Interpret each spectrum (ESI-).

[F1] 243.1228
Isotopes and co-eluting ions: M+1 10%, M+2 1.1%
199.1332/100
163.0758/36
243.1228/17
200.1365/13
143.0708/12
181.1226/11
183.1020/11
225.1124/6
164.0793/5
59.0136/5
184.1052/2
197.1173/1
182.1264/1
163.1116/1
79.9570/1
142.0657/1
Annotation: Main product ions: 225.1124 C12H17O4-, 199.1332 C11H19O3-, 183.1020 C10H15O3-, 181.1226 C11H17O2-, 163.0758 C10H11O2-, 143.0708 C7H11O3-. Composition C12H19O5-; not identified further. (p = 1.00). It comes off at 412 s. Energy setting: 35.

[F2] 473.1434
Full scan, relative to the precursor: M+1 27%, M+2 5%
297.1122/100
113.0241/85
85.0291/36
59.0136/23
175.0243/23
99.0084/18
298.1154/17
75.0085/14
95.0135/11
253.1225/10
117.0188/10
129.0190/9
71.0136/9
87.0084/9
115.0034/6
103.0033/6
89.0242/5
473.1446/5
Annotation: Fragment formulas: 297.1122 C18H17O4-, 113.0241 C5H5O3-, 85.0291 C4H5O2-, 59.0136 C2H3O2-. Composition C24H25O10-; not identified further. (p = 0.99). It comes off at 414 s. Energy setting: 35.

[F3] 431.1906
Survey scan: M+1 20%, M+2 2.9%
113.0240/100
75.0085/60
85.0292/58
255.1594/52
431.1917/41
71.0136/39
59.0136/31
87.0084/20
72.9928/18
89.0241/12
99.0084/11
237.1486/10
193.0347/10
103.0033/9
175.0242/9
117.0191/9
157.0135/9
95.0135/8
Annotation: Peaks explained: 255.1594 C14H23O4-, 113.0240 C5H5O3-, 85.0292 C4H5O2-, 75.0085 C2H3O3-, 71.0136 C3H3O2-, 59.0136 C2H3O2-. C20H31O10-; most likely C20H32O10 as [M-H]-. No structure assigned. (p = 0.99). It comes off at 414 s. Energy setting: 35.

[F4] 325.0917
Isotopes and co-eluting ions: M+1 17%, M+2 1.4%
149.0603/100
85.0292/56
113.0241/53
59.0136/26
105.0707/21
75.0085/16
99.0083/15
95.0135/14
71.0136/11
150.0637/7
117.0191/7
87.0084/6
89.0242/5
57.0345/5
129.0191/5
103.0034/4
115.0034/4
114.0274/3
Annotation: Assigned ions: 149.0603 C9H9O2-, 113.0241 C5H5O3-, 85.0292 C4H5O2-, 59.0136 C2H3O2-. C15H17O8-; most likely C15H18O8 as [M-H]-. No structure assigned. Likely class: Organooxygen compounds. (p = 0.99). It comes off at 414 s. Energy setting: 35.

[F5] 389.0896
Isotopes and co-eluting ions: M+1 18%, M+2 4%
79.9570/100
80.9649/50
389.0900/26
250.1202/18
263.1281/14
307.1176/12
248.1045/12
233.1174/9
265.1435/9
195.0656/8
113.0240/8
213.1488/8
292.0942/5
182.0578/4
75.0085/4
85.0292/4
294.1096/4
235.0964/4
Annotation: Assigned ions: 307.1176 C16H19O6-, 265.1435 C15H21O4-, 263.1281 C15H19O4-, 233.1174 C14H17O3-, 195.0656 C10H11O4-, 80.9649 HO3S-. C16H21O9S-; most likely C16H22O9S as [M-H]-. No structure assigned. (p = 0.96). It comes off at 415 s. Energy setting: 35.

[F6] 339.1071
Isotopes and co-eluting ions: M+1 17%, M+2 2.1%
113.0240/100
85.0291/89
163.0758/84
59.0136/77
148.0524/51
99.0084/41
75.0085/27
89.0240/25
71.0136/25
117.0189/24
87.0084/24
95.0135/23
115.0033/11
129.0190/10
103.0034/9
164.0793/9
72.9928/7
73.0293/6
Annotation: Fragments: 163.0758 C10H11O2-, 113.0240 C5H5O3-, 99.0084 C4H3O3-, 85.0291 C4H5O2-, 75.0085 C2H3O3-, 59.0136 C2H3O2-. C16H19O8-; most likely C16H20O8 as [M-H]-. No structure assigned. (p = 0.99). It comes off at 415 s. Energy setting: 35.

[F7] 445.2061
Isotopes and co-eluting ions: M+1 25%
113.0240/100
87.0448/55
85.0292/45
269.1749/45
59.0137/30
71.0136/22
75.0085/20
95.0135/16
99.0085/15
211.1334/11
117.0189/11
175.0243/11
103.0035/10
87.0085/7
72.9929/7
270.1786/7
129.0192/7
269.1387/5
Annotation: Main product ions: 269.1749 C15H25O4-, 113.0240 C5H5O3-, 87.0448 C4H7O2-, 85.0292 C4H5O2-, 71.0136 C3H3O2-, 59.0137 C2H3O2-. C21H33O10-; most likely C21H34O10 as [M-H]-. No structure assigned. (p = 0.99). It comes off at 415 s. Energy setting: 35.

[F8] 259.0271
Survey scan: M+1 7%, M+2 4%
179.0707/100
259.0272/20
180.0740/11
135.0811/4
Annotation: C10H11O6S-; most likely C10H12O6S as [M-H]-. No structure assigned. (p = 1.00). It comes off at 416 s. Energy setting: 35.

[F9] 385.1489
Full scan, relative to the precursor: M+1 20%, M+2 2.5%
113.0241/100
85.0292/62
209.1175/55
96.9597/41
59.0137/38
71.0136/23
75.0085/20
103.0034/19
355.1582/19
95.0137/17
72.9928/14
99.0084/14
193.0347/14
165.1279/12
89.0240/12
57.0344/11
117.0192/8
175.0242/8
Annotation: Main product ions: 209.1175 C12H17O3-, 113.0241 C5H5O3-, 85.0292 C4H5O2-. C18H25O9-; most likely C18H26O9 as [M-H]-. No structure assigned. (p = 0.95). It comes off at 416 s. Energy setting: 35.

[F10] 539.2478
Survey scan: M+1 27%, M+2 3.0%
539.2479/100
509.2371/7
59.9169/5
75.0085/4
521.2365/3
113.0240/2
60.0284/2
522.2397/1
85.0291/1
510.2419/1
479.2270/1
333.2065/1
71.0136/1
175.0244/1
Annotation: Fragment formulas: 521.2365 C27H37O10-, 509.2371 C26H37O10-, 75.0085 C2H3O3-. Composition C27H39O11-; not identified further. (p = 0.98). It comes off at 416 s. Energy setting: 35.

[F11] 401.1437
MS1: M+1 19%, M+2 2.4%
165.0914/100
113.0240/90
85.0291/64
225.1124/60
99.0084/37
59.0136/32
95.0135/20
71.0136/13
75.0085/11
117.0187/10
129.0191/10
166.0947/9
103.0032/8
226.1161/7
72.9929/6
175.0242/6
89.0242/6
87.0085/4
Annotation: Assigned ions: 165.0914 C10H13O2-, 113.0240 C5H5O3-, 85.0291 C4H5O2-. C18H25O10-; most likely C18H26O10 as [M-H]-. No structure assigned. (p = 0.99). It comes off at 419 s. Energy setting: 35.

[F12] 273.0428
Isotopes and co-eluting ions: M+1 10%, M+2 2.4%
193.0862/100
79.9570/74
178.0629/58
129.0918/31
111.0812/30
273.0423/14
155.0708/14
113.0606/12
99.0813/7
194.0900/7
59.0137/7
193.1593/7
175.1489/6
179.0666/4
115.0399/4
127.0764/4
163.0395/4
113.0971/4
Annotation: Peaks explained: 193.0862 C11H13O3-, 155.0708 C8H11O3-, 115.0399 C5H7O3-, 113.0606 C6H9O2-, 111.0812 C7H11O-, 59.0137 C2H3O2-. Composition C11H13O6S-; not identified further. Likely class: Organic sulfuric acids and derivatives. (p = 1.00). It comes off at 419 s. Energy setting: 35.

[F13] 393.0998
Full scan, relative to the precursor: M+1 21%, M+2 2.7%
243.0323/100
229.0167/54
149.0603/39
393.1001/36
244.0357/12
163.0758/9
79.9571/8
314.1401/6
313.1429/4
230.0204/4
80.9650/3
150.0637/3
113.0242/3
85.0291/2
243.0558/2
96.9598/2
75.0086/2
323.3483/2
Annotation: Fragments: 243.0323 C10H11O5S-, 229.0167 C9H9O5S-. Composition C19H21O7S-; not identified further. (p = 0.97). It comes off at 420 s. Energy setting: 35.

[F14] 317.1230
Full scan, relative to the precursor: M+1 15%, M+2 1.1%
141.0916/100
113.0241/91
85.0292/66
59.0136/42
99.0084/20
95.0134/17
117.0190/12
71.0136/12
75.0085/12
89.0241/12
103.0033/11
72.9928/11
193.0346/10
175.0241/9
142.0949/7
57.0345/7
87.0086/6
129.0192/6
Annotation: Main product ions: 141.0916 C8H13O2-, 113.0241 C5H5O3-. C14H21O8-; most likely C14H22O8 as [M-H]-. No structure assigned. (p = 0.99). It comes off at 422 s. Energy setting: 35.

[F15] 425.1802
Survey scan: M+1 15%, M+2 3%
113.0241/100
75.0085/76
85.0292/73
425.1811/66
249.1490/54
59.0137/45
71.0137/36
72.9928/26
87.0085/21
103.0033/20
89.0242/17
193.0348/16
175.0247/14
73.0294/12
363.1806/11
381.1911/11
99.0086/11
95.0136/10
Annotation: C21H29O9-; most likely C21H30O9 as [M-H]-. No structure assigned. (p = 0.98). It comes off at 424 s. Energy setting: 35.

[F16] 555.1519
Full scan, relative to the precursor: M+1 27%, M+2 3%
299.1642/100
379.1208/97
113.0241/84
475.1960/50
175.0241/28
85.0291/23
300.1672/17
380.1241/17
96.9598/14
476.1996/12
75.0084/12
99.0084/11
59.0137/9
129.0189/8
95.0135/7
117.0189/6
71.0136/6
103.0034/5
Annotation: Fragments: 379.1208 C19H23O6S-, 299.1642 C19H23O3-, 113.0241 C5H5O3-. Composition C25H31O12S-; not identified further. (p = 0.97). It comes off at 425 s. Energy setting: 35.

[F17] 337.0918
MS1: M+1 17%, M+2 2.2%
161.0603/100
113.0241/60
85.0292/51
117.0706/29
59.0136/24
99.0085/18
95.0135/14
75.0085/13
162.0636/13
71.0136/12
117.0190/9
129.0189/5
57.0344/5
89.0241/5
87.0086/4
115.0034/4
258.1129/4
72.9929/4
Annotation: Main product ions: 161.0603 C10H9O2-, 113.0241 C5H5O3-, 85.0292 C4H5O2-. Level 3: related to the [M-H]- ion of 4-Methylumbelliferyl glucuronide, Cc1cc(=O)oc2cc(OC3OC(C(=O)O)C(O)C(O)C3O)ccc12, with +H2 -O (-13.9793 Da). So [M-H]- of C16H18O8. Likely change: a carbonyl reduced to CH2. The formula is firmer than the structure. It comes off at 426 s. Energy setting: 35.

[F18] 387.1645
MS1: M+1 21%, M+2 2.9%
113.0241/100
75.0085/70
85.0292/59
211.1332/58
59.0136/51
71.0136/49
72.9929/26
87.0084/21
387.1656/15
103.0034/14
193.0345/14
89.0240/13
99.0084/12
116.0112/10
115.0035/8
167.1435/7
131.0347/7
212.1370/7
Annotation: Main product ions: 211.1332 C12H19O3-, 113.0241 C5H5O3-, 85.0292 C4H5O2-, 75.0085 C2H3O3-, 71.0136 C3H3O2-, 59.0136 C2H3O2-. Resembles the [M-H]- spectrum of 16-Glucuronide-estriol (CC12CCC3c4ccc(O)cc4CCC3C1CC(OC1OC(C(=O)O)C(O)C(O)C1O)C2O, m/z 463.1974); the precursor differs by -C6H4. Formula C18H28O9, [M-H]-. The formula is firmer than the structure. It comes off at 426 s. Energy setting: 35.

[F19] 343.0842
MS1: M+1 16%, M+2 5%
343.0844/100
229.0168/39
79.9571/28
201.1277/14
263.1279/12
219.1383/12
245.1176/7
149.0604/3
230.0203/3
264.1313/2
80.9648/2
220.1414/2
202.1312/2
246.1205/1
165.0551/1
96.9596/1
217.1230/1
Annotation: Fragments: 263.1279 C15H19O4-, 229.0168 C9H9O5S-, 201.1277 C14H17O-. C15H19O7S-; most likely C15H20O7S as [M-H]-. No structure assigned. (p = 0.99). It comes off at 427 s. Energy setting: 35.
Possible structures for C15H20O7S [M-H]- (probability): 0.15 gamma-CEHC sulfate, Cc1c(OS(=O)(=O)O)cc2c(c1C)OC(C)(CCC(=O)O)CC2; 0.85 none of these

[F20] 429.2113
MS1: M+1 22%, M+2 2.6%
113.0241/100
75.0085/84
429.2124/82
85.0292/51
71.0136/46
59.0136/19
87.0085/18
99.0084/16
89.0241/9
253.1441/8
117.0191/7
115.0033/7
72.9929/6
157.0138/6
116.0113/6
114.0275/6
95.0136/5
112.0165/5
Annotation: Fragments: 113.0241 C5H5O3-, 75.0085 C2H3O3-. C21H33O9-; most likely C21H34O9 as [M-H]-. No structure assigned. (p = 0.92). It comes off at 428 s. Energy setting: 35.

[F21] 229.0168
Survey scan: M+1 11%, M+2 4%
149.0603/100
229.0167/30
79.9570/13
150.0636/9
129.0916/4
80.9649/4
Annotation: Fragments: 149.0603 C9H9O2-, 80.9649 HO3S-. Composition C9H9O5S-; not identified further. (p = 1.00). It comes off at 430 s. Energy setting: 35.

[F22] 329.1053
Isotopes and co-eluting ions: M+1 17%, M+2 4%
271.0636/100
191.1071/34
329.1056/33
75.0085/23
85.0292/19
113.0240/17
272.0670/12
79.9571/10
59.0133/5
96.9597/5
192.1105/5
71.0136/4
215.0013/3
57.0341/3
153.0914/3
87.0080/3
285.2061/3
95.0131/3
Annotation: Fragments: 271.0636 C12H15O5S-, 191.1071 C12H15O2-, 85.0292 C4H5O2-, 75.0085 C2H3O3-. C15H21O6S-; most likely C15H22O6S as [M-H]-. No structure assigned. (p = 0.96). It comes off at 430 s. Energy setting: 35.

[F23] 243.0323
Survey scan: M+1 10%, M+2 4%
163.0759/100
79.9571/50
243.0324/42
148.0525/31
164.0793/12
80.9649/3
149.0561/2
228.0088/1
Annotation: C10H11O5S-; most likely C10H12O5S as [M-H]-. No structure assigned. (p = 0.99). It comes off at 431 s. Energy setting: 35.
Possible structures for C10H12O5S [M-H]- (probability): 0.37 eugenol sulfate, C=CCc1ccc(OS(=O)(=O)O)c(OC)c1; 0.63 none of these

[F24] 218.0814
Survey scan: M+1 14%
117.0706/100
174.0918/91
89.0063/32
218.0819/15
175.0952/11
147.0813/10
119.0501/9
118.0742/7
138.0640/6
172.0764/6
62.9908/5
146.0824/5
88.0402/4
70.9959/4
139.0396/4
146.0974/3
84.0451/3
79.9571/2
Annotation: Peaks explained: 174.0918 C11H12NO-, 172.0764 C11H10NO-, 147.0813 C10H11O-, 119.0501 C8H7O-, 117.0706 C9H9-, 88.0402 C3H6NO2-. Composition C12H12NO3-; not identified further. (p = 1.00). It comes off at 432 s. Energy setting: 35.

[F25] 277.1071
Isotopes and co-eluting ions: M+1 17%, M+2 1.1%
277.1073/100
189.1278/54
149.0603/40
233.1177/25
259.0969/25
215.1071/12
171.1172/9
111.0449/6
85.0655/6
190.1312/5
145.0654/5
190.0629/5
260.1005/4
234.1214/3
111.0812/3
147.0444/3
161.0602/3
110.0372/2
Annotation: Fragment formulas: 259.0969 C15H15O4-, 233.1177 C14H17O3-, 189.1278 C13H17O-, 149.0603 C9H9O2-. C15H17O5-; most likely C15H18O5 as [M-H]-. No structure assigned. (p = 1.00). It comes off at 432 s. Energy setting: 35.

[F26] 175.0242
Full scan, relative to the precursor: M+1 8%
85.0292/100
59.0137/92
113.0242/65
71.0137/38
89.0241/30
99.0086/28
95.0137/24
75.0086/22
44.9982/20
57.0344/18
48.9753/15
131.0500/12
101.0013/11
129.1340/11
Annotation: Fragments: 85.0292 C4H5O2-, 59.0137 C2H3O2-. Composition C6H7O6-; not identified further. (p = 1.00). It comes off at 433 s. Energy setting: 35.

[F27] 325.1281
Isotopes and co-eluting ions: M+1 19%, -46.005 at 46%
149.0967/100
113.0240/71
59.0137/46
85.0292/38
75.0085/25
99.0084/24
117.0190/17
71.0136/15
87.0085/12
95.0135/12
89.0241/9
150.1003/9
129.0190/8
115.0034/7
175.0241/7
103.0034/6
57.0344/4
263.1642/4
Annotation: Peaks explained: 149.0967 C10H13O-, 113.0240 C5H5O3-, 99.0084 C4H3O3-, 85.0292 C4H5O2-, 75.0085 C2H3O3-, 59.0137 C2H3O2-. Composition C16H21O7-; not identified further. (p = 1.00). It comes off at 434 s. Energy setting: 35.

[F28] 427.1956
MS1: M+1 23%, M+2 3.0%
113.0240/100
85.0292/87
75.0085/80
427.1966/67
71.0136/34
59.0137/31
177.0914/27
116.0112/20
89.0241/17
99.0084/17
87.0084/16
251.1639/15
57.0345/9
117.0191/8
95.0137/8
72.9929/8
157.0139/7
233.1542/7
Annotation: C21H31O9-; most likely C21H32O9 as [M-H]-. No structure assigned. (p = 0.96). It comes off at 435 s. Energy setting: 35.

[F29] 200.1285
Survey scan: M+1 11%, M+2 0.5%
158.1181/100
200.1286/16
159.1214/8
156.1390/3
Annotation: C10H18NO3-; most likely C10H19NO3 as [M-H]-. No structure assigned. (p = 0.99). It comes off at 436 s. Energy setting: 35.
Possible structures for C10H19NO3 [M-H]- (probability): 0.43 N-Acetylaminooctanoic acid, CCCCCCC(NC(C)=O)C(=O)O; 0.05 2-acetamido-6-methylheptanoic acid, CC(=O)NC(CCCC(C)C)C(=O)O; 0.04 2-acetamido-5,5-dimethylhexanoic acid, CC(=O)NC(CCC(C)(C)C)C(=O)O; 0.48 none of these

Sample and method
Mass spectrometer: Thermo Orbitrap Exploris 480
Preparation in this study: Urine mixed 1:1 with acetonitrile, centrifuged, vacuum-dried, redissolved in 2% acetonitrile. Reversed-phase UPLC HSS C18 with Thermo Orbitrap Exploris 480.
Run type: pooled QC
This injection: chromatography: Reversed phase; ACQUITY UPLC HSS C18 (100 x 2.1mm,1.8um); sample source: Solvent Mixture
Study: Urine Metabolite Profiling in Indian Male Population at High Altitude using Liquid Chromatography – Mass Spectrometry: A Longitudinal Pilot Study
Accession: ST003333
